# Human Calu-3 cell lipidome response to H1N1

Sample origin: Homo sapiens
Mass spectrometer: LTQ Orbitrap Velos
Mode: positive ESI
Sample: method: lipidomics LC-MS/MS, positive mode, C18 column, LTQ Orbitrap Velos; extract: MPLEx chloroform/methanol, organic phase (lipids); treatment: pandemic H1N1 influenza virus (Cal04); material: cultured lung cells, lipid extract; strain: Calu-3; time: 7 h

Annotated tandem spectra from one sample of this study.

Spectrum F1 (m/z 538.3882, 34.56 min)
strong (>30%): 104.1069 [C5H14NO+] 397.3671 [C25H49O3+ (C2H8NO4P lost)]
medium (5-30%): 149.0446 184.0730 [C5H15NO4P+] 200.8546 218.8648 283.0473 299.0609 301.0582 322.9145 360.8383 366.3732 [C24H48NO+ (C3H9O6P lost)] 417.0344 419.8514 478.8647
weak (<5%): 155.0101 [C3H8O5P+] 281.0505 304.9039
Best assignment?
The ion is C27H57NO7P+.

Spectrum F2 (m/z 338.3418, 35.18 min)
strong (>30%): 303.3043 [C22H39+ (H2O + NH3 lost)] 321.3150 [C22H41O+ (NH3 lost)] 338.3414 [C22H44NO+ precursor]
medium (5-30%): 95.0856 [C7H11+] 97.1012 [C7H13+] 100.0758 [C5H10NO+] 109.1012 [C8H13+] 111.0805 [C7H11O+] 111.1168 [C8H15+] 114.0914 [C6H12NO+] 121.1012 [C9H13+] 123.1167 [C9H15+] 128.1070 [C7H14NO+] 135.1167 [C10H15+] 142.1225 [C8H16NO+ (C14H28 lost)] 149.1324 [C11H17+ (C11H27NO lost)] 156.1382 [C9H18NO+ (C13H26 lost)] 163.1480 [C12H19+ (C10H25NO lost)]
What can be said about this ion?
Likely formula C22H43NO ([M+H]+, ion C22H44NO+).

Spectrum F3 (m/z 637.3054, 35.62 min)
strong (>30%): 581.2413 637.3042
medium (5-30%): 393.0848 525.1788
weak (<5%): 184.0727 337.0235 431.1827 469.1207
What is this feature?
Not annotated.

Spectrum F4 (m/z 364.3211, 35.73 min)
strong (>30%): 95.0856 [C7H11+] 109.1006 [C8H13+] 121.1012 [C9H13+] 122.1039 123.1165 [C9H15+] 135.1168 [C10H15+] 157.1010 [C12H13+] 159.1169 [C12H15+] 171.1172 [C13H15+ (C10H27NO2 lost)] 203.0523 224.9767 266.9979 323.9014 324.8550
medium (5-30%): 133.1002 [C10H13+] 164.9265 191.1780 322.8965
What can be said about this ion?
The ion is C23H42NO2+.

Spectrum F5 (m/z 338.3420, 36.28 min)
strong (>30%): 303.3041 [C22H39+ (H2O + NH3 lost)] 321.3148 [C22H41O+ (NH3 lost)] 338.3413 [C22H44NO+ precursor]
medium (5-30%): 95.0856 [C7H11+] 97.1012 [C7H13+] 100.0757 [C5H10NO+] 109.1011 [C8H13+] 111.1168 [C8H15+] 114.0913 [C6H12NO+] 121.1010 [C9H13+] 123.1168 [C9H15+] 128.1069 [C7H14NO+] 135.1166 [C10H15+] 142.1224 [C8H16NO+ (C14H28 lost)] 149.1324 [C11H17+ (C11H27NO lost)] 156.1382 [C9H18NO+ (C13H26 lost)] 163.1478 [C12H19+ (C10H25NO lost)] 170.1535 [C10H20NO+ (C12H24 lost)]
Annotation?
Likely formula C22H43NO ([M+H]+, ion C22H44NO+).

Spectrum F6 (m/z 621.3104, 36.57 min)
strong (>30%): 621.3097 [C33H51O7P2+ precursor]
medium (5-30%): 215.1427 [C15H19O+] 223.0515 [C11H12O3P+] 271.2053 [C19H27O+] 279.1143 [C15H20O3P+] 335.1771 [C19H28O3P+] 433.1537 [C19H31O7P2+ (C14H20 lost)] 453.1222 [C21H27O7P2+ (C12H24 lost)] 509.1849 [C25H35O7P2+ (C8H16 lost)]
weak (<5%): 147.1167 [C11H15+] 159.0804 [C11H11O+] 193.0409 213.1636 [C16H21+] 243.1741 [C17H23O+] 244.9972 [C5H11O7P2+] 377.0915 [C15H23O7P2+] 397.0598 [C17H19O7P2+] 565.2465 [C29H43O7P2+ (C4H8 lost)]
Annotation?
Likely formula C33H50O7P2 ([M+H]+, ion C33H51O7P2+). Class: Benzene and substituted derivatives.
Structure candidates for C33H50O7P2 [M+H]+, most likely first: CC(C)(C)c1ccc(OP2OCC3(CO2)COP(=O)(Oc2ccc(C(C)(C)C)cc2C(C)(C)C)OC3)c(C(C)(C)C)c1: 0.30 | CC(C)(C)c1ccc(OP2(=O)OCC3(CO2)COP(=O)(c2ccc(C(C)(C)C)cc2C(C)(C)C)OC3)c(C(C)(C)C)c1 (in silico): 0.04 | none of these: 0.66

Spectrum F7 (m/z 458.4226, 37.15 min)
strong (>30%): 174.1486 [C9H20NO2+] 325.3099 [C21H41O2+ (C6H15NO2 lost)] 458.4201 [C27H56NO4+ precursor]
medium (5-30%): 156.1381 [C9H18NO+]
weak (<5%): 95.0856 98.0967 116.1071 440.4097 [C27H54NO3+ (H2O lost)]
What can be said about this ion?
Likely formula C27H55NO4 ([M+H]+, ion C27H56NO4+).
Structure candidates for C27H55NO4 [M+H]+, most likely first: CCCCCCCCCCCCCCCCCC(=O)OC(C)CN(CC(C)O)CC(C)O (in silico): 0.10 | none of these: 0.90

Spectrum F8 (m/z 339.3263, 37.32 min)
strong (>30%): 95.0856 [C7H11+] 96.0889 97.1013 [C7H13+] 109.1012 [C8H13+] 110.1045 123.1169 [C9H15+] 268.2712
medium (5-30%): 98.1046 111.1168 [C8H15+] 112.1202 124.1200 125.1325 [C9H17+] 135.1166 [C10H15+] 137.1326 [C10H17+] 138.1355 151.1484 [C11H19+ (C11H24O2 lost)] 250.2611 267.2679 [C18H35O+ (C4H8O lost)]
Annotation?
The ion is C22H43O2+.

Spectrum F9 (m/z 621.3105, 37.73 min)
strong (>30%): 621.3093 [C33H51O7P2+ precursor]
medium (5-30%): 215.1427 [C15H19O+] 223.0515 [C11H12O3P+] 271.2052 [C19H27O+] 279.1143 [C15H20O3P+] 335.1770 [C19H28O3P+] 433.1537 [C19H31O7P2+ (C14H20 lost)] 453.1221 [C21H27O7P2+ (C12H24 lost)] 509.1844 [C25H35O7P2+ (C8H16 lost)]
weak (<5%): 147.1167 [C11H15+] 159.0804 [C11H11O+] 193.0408 213.1630 [C16H21+] 241.1951 [C18H25+] 243.1739 [C17H23O+] 244.9968 [C5H11O7P2+] 377.0908 [C15H23O7P2+] 565.2449
Which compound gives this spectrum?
Likely formula C33H50O7P2 ([M+H]+, ion C33H51O7P2+).
Structure candidates for C33H50O7P2 [M+H]+, most likely first: CC(C)(C)c1ccc(OP2OCC3(CO2)COP(=O)(Oc2ccc(C(C)(C)C)cc2C(C)(C)C)OC3)c(C(C)(C)C)c1: 0.30 | CC(C)(C)c1ccc(OP2(=O)OCC3(CO2)COP(=O)(c2ccc(C(C)(C)C)cc2C(C)(C)C)OC3)c(C(C)(C)C)c1 (in silico): 0.04 | none of these: 0.66

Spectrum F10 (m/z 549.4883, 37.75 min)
strong (>30%): 95.0856 [C7H11+] 109.1012 [C8H13+] 549.4872 [C35H65O4+ precursor]
medium (5-30%): 97.1012 [C7H13+] 111.1168 [C8H15+] 121.1012 [C9H13+] 123.1167 [C9H15+] 135.1168 [C10H15+] 137.1324 [C10H17+] 149.1323 [C11H17+] 211.2051 [C14H27O+] 219.2099 [C16H27+] 237.2207 [C16H29O+] 239.2352 265.2521 [C18H33O+]
weak (<5%): 93.0699 [C7H9+] 107.0856 [C8H11+] 151.1481 [C11H19+]
Annotation?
The ion is C35H65O4+.

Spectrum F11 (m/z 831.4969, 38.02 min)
strong (>30%): 283.0187 [C6H13NaO9P+]
medium (5-30%): 184.0731 [C9H12O4+•] 549.4875
weak (<5%): 95.0858 109.1011 185.0765 203.0524 237.2211 265.0085 571.4681
Best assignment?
Likely formula C41H77O13P ([M+Na]+, ion C41H77NaO13P+). Class: Glycerophospholipids.

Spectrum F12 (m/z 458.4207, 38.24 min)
strong (>30%): 174.1486 [C9H20NO2+] 325.3101 [C21H41O2+ (C6H15NO2 lost)] 458.4202 [C27H56NO4+ precursor]
medium (5-30%): 156.1381 [C9H18NO+] 440.4090 [C27H54NO3+ (H2O lost)]
weak (<5%): 98.0965 116.1070 192.1592
Best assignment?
Likely formula C27H55NO4 ([M+H]+, ion C27H56NO4+). Class: Fatty Acyls.
Structure candidates for C27H55NO4 [M+H]+, most likely first: CCCCCCCCCCCCCCCCCC(=O)OC(C)CN(CC(C)O)CC(C)O (in silico): 0.10 | none of these: 0.90
